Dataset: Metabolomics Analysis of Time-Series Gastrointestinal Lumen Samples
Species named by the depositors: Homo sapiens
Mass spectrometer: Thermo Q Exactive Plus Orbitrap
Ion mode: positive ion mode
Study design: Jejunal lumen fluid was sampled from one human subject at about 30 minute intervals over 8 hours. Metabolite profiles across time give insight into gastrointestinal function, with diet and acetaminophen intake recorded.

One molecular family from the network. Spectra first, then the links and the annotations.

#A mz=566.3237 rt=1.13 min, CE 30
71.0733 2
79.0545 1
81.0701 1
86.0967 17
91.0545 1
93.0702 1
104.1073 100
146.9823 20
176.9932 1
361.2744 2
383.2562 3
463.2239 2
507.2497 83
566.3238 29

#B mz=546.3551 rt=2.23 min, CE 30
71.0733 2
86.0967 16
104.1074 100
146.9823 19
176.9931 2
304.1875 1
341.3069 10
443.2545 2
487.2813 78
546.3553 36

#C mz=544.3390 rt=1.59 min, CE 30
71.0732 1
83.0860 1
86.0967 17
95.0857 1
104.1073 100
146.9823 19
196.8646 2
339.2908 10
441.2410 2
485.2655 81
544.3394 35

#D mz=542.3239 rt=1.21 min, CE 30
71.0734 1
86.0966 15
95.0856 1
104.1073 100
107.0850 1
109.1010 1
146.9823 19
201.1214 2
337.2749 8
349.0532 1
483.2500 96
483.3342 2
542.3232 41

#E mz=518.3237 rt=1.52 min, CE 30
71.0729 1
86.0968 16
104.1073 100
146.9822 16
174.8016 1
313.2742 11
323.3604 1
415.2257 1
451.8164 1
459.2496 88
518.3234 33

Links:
D vs E: delta m/z 24.0002, +C2
B vs E: delta m/z 28.0314, +C2H4
C vs E: delta m/z 26.0153, +C2H2
A vs E: delta m/z 48.0001, +C4

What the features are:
D: Ion C26H50NNaO7P+, likely [M+Na]+ of C26H50NO7P; structure open. Likely class: Glycerophospholipids.
E: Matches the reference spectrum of LPC 16:0: C24H50NO7P, ion [M+Na]+.
B: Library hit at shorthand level: LPC 18:0 | C26H54NO7P | [M+Na]+. Branching and the place of the chain on the backbone are not determined.
C: C26H52NO7P, seen as [M+Na]+: LPC 18:1.
A: Composition C28H50NNaO7P+; not identified further. Likely class: Glycerophospholipids.
